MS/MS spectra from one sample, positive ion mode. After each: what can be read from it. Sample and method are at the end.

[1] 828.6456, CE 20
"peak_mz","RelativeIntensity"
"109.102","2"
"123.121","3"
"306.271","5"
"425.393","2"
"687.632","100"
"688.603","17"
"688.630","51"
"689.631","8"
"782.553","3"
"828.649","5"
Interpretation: Level 3: PE 42:2 | C47H90NO8P | [M+H]+. RT 364 s.
Annotated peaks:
- 687.632 C45H83O4+
- 828.649 precursor

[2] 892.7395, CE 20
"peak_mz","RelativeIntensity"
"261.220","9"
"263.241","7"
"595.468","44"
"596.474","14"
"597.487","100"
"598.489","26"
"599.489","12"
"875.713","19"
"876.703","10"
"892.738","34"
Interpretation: Lipid: TG 54:8 (C57H94O6, [M+NH4]+). RT 444 s.
Annotated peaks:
- 261.220 C18H29O+
- 595.468 C39H63O4+
- 597.487 C39H65O4+
- 875.713 C57H95O6+
- 876.703 C56H94NO6+
- 892.738 precursor

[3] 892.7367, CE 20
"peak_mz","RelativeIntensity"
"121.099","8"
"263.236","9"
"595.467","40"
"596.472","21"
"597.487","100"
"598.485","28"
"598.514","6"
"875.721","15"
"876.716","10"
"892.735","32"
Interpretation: Composition C57H98NO6+; not identified further. Class: Glycerolipids. (p = 0.99). RT 445 s.
Annotated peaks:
- 263.236 C18H31O+
- 596.472 C38H62NO4+
- 597.487 C39H65O4+
- 598.485 C38H64NO4+
- 892.735 precursor

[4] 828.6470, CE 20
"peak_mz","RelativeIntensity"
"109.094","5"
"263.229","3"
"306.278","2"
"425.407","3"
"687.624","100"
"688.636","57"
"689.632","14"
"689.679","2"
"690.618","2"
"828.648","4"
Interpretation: PE 42:2, C47H90NO8P, [M+H]+; phosphatidylethanolamine by its class-specific fragments. Only the total of carbons and double bonds is known. RT 361 s.
Annotated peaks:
- 688.636 C41H87NO4P+
- 828.648 precursor

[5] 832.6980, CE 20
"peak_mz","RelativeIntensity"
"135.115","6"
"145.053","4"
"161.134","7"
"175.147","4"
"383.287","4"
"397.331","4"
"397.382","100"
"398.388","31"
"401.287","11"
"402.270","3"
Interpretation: Level 2: Sitoindoside I | C51H90O7 | [M+NH4]+ | CCCCCCCCCCCCCCCC(=O)OCC1OC(OC2CCC3(C)C(=CCC4C3CCC3(C)C(C(C)CCC(CC)C(C)C)CCC43)C2)C(O)C(O)C1O Chain, branch and double-bond positions are not determined. Belongs to Steroids and steroid derivatives. RT 370 s.
Annotated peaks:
- 161.134 C12H17+
- 175.147 C13H19+
- 397.382 C29H49+

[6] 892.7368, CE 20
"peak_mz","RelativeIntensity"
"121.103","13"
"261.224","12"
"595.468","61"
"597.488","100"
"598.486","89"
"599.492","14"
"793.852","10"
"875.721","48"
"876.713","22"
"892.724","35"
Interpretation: Composition C57H98NO6+; not identified further. Class: Glycerolipids. (p = 0.99). RT 448 s.
Annotated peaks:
- 595.468 C39H63O4+
- 597.488 C39H65O4+
- 598.486 C38H64NO4+
- 876.713 C56H94NO6+

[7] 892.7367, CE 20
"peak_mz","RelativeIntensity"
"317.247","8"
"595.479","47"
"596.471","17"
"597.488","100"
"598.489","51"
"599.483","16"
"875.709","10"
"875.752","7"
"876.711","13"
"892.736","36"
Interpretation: Composition C57H98NO6+; not identified further. Class: Glycerolipids. (p = 0.99). RT 445 s.
Annotated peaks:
- 317.247 C21H33O2+
- 596.471 C38H62NO4+
- 597.488 C39H65O4+
- 875.709 C57H95O6+
- 876.711 C56H94NO6+
- 892.736 precursor

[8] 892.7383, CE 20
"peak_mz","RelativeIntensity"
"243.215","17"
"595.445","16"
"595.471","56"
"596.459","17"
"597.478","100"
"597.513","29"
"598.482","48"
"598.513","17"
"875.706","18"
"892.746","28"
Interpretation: Composition C57H98NO6+; not identified further. Class: Glycerolipids. (p = 0.94). RT 443 s.
Annotated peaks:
- 595.471 C39H63O4+
- 875.706 C57H95O6+
- 892.746 precursor

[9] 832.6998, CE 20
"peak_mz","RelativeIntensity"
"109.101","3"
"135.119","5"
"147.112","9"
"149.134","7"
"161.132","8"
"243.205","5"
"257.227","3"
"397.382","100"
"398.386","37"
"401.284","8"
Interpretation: Putatively Sitoindoside I (C51H90O7, [M+NH4]+): CCCCCCCCCCCCCCCC(=O)OCC1OC(OC2CCC3(C)C(=CCC4C3CCC3(C)C(C(C)CCC(CC)C(C)C)CCC43)C2)C(O)C(O)C1O Chain, branch and double-bond positions are not determined. Belongs to Lipids and lipid-like molecules > Steroids and steroid derivatives. RT 371 s.
Annotated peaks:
- 109.101 C8H13+
- 161.132 C12H17+
- 257.227 C19H29+
- 397.382 C29H49+
- 401.284 C29H37O+

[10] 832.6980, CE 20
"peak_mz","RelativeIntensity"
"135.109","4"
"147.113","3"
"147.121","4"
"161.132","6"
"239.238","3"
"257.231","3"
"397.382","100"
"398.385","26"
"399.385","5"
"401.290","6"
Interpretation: [M+NH4]+ of C51H90O7. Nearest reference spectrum Sitoindoside I, CCCCCCCCCCCCCCCC(=O)OCC1OC(OC2CCC3(C)C(=CCC4C3CCC3(C)C(C(C)CCC(CC)C(C)C)CCC43)C2)C(O)C(O)C1O; the fit is partial, so an isomer is as likely. Chain isomers are possible. Compound class: Lipids and lipid-like molecules / Steroids and steroid derivatives. RT 372 s.
Annotated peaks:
- 161.132 C12H17+
- 239.238 C16H31O+
- 397.382 C29H49+
- 401.290 C22H41O6+

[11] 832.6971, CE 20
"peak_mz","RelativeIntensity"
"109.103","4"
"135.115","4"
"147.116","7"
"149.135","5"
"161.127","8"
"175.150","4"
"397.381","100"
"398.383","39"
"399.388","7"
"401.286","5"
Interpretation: Sitoindoside I, C51H90O7, [M+NH4]+, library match (level 2). SMILES CCCCCCCCCCCCCCCC(=O)OCC1OC(OC2CCC3(C)C(=CCC4C3CCC3(C)C(C(C)CCC(CC)C(C)C)CCC43)C2)C(O)C(O)C1O Branching and double-bond position are not determined by this spectrum. Compound class: Steroids and steroid derivatives. RT 369 s.
Annotated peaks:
- 147.116 C11H15+
- 397.381 C29H49+

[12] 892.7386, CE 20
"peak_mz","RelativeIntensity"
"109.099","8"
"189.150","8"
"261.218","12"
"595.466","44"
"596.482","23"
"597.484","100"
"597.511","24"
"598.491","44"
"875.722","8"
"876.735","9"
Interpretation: triacylglycerol; TG 54:8; C57H94O6; [M+NH4]+. RT 447 s.
Annotated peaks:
- 597.484 C39H65O4+
- 597.511 C36H69O6+

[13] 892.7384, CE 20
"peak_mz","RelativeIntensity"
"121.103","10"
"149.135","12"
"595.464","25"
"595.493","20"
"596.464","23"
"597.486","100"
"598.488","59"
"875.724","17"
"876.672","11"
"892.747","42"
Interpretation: Composition C57H98NO6+; not identified further. Class: Glycerolipids. (p = 0.99). RT 446 s.
Annotated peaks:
- 595.493 C36H67O6+
- 596.464 C38H62NO4+
- 597.486 C39H65O4+
- 598.488 C38H64NO4+
- 892.747 precursor

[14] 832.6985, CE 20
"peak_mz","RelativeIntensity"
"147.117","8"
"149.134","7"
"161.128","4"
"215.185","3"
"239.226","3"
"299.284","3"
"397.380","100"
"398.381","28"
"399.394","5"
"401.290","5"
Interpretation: Composition C51H94NO7+; not identified further. Class: Steroids and steroid derivatives. (p = 0.99). RT 367 s.
Annotated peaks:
- 147.117 C11H15+
- 149.134 C11H17+
- 397.380 C29H49+
- 401.290 C22H41O6+

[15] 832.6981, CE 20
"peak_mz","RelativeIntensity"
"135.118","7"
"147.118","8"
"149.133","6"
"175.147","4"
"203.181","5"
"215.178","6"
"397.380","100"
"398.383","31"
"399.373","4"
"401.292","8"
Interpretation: Putatively Sitoindoside I (C51H90O7, [M+NH4]+): C(CCCCC)CCCCCCCCCC(=O)OCC1OC(OC2CCC3(C)C(=CCC4C3CCC3(C)C(C(C)CCC(CC)C(C)C)CCC43)C2)C(O)C(O)C1O Chain, branch and double-bond positions are not determined. Class: Lipids and lipid-like molecules > Steroids and steroid derivatives. RT 368 s.
Annotated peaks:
- 135.118 C10H15+
- 147.118 C11H15+
- 149.133 C11H17+
- 175.147 C13H19+
- 203.181 C15H23+
- 397.380 C29H49+

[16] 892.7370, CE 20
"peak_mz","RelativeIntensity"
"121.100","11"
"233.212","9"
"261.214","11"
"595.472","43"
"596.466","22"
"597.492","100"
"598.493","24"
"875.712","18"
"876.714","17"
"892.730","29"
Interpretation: Composition C57H98NO6+; not identified further. Class: Glycerolipids. (p = 0.99). RT 444 s.
Annotated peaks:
- 121.100 C9H13+
- 233.212 C13H29O3+
- 595.472 C39H63O4+
- 596.466 C38H62NO4+
- 597.492 C39H65O4+
- 875.712 C57H95O6+
- 876.714 C56H94NO6+
- 892.730 precursor

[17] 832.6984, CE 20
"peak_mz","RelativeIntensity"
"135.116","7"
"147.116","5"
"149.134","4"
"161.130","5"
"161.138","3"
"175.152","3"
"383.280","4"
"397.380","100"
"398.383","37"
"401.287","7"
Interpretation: [M+NH4]+ of Sitoindoside I (C51H90O7); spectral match. CCCCCCCCCCCCCCCC(=O)OCC1OC(OC2CCC3(C)C(=CCC4C3CCC3(C)C(C(C)CCC(CC)C(C)C)CCC43)C2)C(O)C(O)C1O The spectrum does not place double bonds or branches. Compound class: Lipids and lipid-like molecules / Steroids and steroid derivatives. RT 370 s.
Annotated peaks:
- 135.116 C10H15+
- 147.116 C11H15+
- 383.280 C22H39O5+
- 397.380 C29H49+

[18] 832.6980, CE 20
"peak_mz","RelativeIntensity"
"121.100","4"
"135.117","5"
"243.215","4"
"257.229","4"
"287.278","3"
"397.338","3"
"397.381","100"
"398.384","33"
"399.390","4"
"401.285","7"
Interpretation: Neutral formula C51H90O7 ([M+NH4]+); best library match Sitoindoside I, SMILES CCCCCCCCCCCCCCCC(=O)OCC1OC(OC2CCC3(C)C(=CCC4C3CCC3(C)C(C(C)CCC(CC)C(C)C)CCC43)C2)C(O)C(O)C1O. Chain, branch and double-bond positions are not determined. (Lipids and lipid-like molecules / Steroids and steroid derivatives). RT 372 s.
Annotated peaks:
- 121.100 C9H13+
- 135.117 C10H15+
- 397.381 C29H49+
- 401.285 C29H37O+

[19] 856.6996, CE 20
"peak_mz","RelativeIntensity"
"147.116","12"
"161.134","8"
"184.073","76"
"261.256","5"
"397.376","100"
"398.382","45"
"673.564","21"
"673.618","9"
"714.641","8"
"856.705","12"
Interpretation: Unknown. RT 362 s.

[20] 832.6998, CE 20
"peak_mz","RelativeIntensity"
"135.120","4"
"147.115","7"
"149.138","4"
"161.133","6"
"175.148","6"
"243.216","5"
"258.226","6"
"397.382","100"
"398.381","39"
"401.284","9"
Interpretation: Composition C51H94NO7+; not identified further. Class: Steroids and steroid derivatives. (p = 1.00). RT 371 s.
Annotated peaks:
- 161.133 C12H17+
- 175.148 C13H19+
- 397.382 C29H49+
- 398.381 C28H48N+
- 401.284 C29H37O+

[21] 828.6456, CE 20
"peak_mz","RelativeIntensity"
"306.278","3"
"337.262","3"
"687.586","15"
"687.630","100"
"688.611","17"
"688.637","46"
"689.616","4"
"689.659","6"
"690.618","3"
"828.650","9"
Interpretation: phosphatidylethanolamine; PE 42:2; C47H90NO8P; [M+H]+. RT 364 s.
Annotated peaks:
- 687.586 C44H80O3P+
- 687.630 C45H83O4+
- 828.650 precursor

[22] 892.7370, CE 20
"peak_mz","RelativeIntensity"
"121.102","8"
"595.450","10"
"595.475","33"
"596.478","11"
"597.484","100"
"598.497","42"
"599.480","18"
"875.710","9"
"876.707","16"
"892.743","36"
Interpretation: Level 3: TG 54:8 | C57H94O6 | [M+NH4]+. RT 444 s.
Annotated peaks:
- 121.102 C9H13+
- 595.475 C39H63O4+
- 597.484 C39H65O4+
- 875.710 C57H95O6+
- 876.707 C56H94NO6+
- 892.743 precursor

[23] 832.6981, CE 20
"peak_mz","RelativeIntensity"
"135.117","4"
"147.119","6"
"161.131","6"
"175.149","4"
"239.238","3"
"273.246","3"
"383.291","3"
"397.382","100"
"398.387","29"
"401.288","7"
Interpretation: [M+NH4]+ of Sitoindoside I (C51H90O7); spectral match. CCCCCCCCCCCCCCCC(=O)OCC1OC(OC2CCC3(C)C(=CCC4C3CCC3(C)C(C(C)CCC(CC)C(C)C)CCC43)C2)C(O)C(O)C1O Branching and double-bond position are not determined by this spectrum. Compound class: Lipids and lipid-like molecules / Steroids and steroid derivatives. RT 371 s.
Annotated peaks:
- 135.117 C10H15+
- 175.149 C13H19+
- 239.238 C16H31O+
- 397.382 C29H49+
- 401.288 C22H41O6+

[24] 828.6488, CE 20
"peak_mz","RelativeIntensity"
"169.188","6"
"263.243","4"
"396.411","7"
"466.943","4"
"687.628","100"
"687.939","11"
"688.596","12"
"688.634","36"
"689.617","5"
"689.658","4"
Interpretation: PE 42:2, C47H90NO8P, [M+H]+; phosphatidylethanolamine by its class-specific fragments. RT 363 s.
Annotated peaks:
- 687.628 C45H83O4+
- 688.596 C40H83NO5P+

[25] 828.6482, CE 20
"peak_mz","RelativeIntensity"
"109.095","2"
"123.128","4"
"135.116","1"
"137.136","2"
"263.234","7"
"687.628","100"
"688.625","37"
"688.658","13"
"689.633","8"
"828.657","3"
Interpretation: PE 42:2, C47H90NO8P, [M+H]+; phosphatidylethanolamine by its class-specific fragments. Only the total of carbons and double bonds is known. RT 361 s.
Annotated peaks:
- 687.628 C45H83O4+
- 688.625 C44H82NO4+
- 828.657 precursor

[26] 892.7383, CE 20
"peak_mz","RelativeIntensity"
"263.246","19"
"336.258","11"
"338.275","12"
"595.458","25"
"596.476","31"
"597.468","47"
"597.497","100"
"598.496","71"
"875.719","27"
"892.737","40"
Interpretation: Composition C57H98NO6+; not identified further. Class: Glycerolipids. (p = 0.99). RT 448 s.
Annotated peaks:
- 875.719 C57H95O6+
- 892.737 precursor

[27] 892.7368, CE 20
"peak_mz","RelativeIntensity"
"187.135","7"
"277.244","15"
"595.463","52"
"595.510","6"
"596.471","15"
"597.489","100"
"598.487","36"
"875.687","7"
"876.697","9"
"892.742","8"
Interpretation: Composition C57H98NO6+; not identified further. Class: Glycerolipids. (p = 0.99). RT 448 s.
Annotated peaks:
- 595.510 C40H67O3+
- 596.471 C38H62NO4+
- 597.489 C39H65O4+
- 598.487 C38H64NO4+
- 892.742 precursor

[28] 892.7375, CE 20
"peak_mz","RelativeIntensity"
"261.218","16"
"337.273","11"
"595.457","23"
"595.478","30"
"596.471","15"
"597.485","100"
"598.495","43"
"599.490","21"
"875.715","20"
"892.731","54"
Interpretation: Composition C57H98NO6+; not identified further. Class: Glycerolipids. (p = 0.99). RT 446 s.
Annotated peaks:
- 337.273 C21H37O3+
- 596.471 C38H62NO4+
- 597.485 C39H65O4+
- 875.715 C57H95O6+
- 892.731 precursor

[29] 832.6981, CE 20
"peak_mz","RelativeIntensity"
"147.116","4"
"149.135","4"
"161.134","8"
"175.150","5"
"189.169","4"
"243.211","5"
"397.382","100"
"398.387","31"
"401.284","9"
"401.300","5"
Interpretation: Putatively Sitoindoside I (C51H90O7, [M+NH4]+): CCCCCCCCCCCCCCCC(=O)OCC1OC(OC2CCC3(C)C(=CCC4C3CCC3(C)C(C(C)CCC(CC)C(C)C)CCC43)C2)C(O)C(O)C1O The spectrum does not place double bonds or branches. (Steroids and steroid derivatives). RT 371 s.
Annotated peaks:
- 147.116 C11H15+
- 243.211 C18H27+
- 397.382 C29H49+
- 401.284 C29H37O+

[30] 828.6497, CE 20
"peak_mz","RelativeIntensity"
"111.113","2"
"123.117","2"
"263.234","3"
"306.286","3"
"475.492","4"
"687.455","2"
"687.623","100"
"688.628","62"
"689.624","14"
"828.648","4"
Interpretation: [M+H]+ of PE 42:2, C47H90NO8P (rule-based lipid annotation). RT 363 s.

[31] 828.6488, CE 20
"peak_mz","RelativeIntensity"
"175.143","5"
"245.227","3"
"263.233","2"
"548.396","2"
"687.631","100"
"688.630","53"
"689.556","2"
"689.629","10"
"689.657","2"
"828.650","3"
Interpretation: Lipid: PE 42:2 (C47H90NO8P, [M+H]+). RT 363 s.
Annotated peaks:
- 687.631 C45H83O4+
- 828.650 precursor

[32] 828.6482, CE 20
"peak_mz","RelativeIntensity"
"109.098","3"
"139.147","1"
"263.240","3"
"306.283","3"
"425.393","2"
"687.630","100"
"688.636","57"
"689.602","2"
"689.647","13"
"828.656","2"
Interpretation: Level 3: PE 42:2 | C47H90NO8P | [M+H]+. RT 362 s.
Annotated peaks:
- 687.630 C45H83O4+
- 688.636 C41H87NO4P+
- 689.647 C45H85O4+
- 828.656 precursor

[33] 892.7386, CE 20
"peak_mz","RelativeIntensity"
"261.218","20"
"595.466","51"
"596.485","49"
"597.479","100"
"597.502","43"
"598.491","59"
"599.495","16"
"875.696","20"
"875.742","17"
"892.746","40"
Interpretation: Composition C57H98NO6+; not identified further. Class: Glycerolipids. (p = 0.99). RT 447 s.
Annotated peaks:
- 596.485 C35H66NO6+
- 892.746 precursor

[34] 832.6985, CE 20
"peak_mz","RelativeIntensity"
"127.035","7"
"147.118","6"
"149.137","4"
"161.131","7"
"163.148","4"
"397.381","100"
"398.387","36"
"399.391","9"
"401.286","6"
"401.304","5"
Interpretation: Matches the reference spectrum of Sitoindoside I. Formula C51H90O7, ion [M+NH4]+, structure CCCCCCCCCCCCCCCC(=O)OCC1OC(OC2CCC3(C)C(=CCC4C3CCC3(C)C(C(C)CCC(CC)C(C)C)CCC43)C2)C(O)C(O)C1O. Branching and double-bond position are not determined by this spectrum. Class: Lipids and lipid-like molecules > Steroids and steroid derivatives. RT 372 s.
Annotated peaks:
- 147.118 C11H15+
- 163.148 C12H19+
- 397.381 C29H49+

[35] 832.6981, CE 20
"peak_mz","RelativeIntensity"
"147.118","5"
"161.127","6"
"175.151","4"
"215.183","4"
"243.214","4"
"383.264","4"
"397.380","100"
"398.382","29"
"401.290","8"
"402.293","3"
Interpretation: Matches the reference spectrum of Sitoindoside I. Formula C51H90O7, ion [M+NH4]+, structure CCCCCCCCCCCCCCCC(=O)OCC1OC(OC2CCC3(C)C(=CCC4C3CCC3(C)C(C(C)CCC(CC)C(C)C)CCC43)C2)C(O)C(O)C1O. Chain, branch and double-bond positions are not determined. (Lipids and lipid-like molecules / Steroids and steroid derivatives). RT 368 s.
Annotated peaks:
- 147.118 C11H15+
- 397.380 C29H49+
- 401.290 C22H41O6+

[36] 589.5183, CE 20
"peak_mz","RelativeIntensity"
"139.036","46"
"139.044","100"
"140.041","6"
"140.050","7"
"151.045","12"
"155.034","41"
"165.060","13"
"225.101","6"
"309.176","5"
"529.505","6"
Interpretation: No confident match or formula. RT 393 s.

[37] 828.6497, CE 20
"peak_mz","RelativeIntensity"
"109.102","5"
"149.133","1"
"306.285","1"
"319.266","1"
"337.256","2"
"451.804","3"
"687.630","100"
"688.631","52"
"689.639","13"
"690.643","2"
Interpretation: phosphatidylethanolamine; PE 42:2; C47H90NO8P; [M+H]+. RT 362 s.
Annotated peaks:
- 109.102 C8H13+
- 687.630 C45H83O4+

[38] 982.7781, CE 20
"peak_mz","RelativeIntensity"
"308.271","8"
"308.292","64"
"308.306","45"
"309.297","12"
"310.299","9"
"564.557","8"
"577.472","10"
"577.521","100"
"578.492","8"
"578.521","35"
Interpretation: Composition C57H109NO9P+; not identified further. Class: Glycerophospholipids. (p = 0.93). RT 375 s.
Annotated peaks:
- 577.521 C37H69O4+
- 578.492 C32H69NO5P+

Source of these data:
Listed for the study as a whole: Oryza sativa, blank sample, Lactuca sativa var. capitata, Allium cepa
Mass spectrometer: Waters Xevo G2 Q-Tof
Run details: organism: Allium cepa; tissue: bulb
Project: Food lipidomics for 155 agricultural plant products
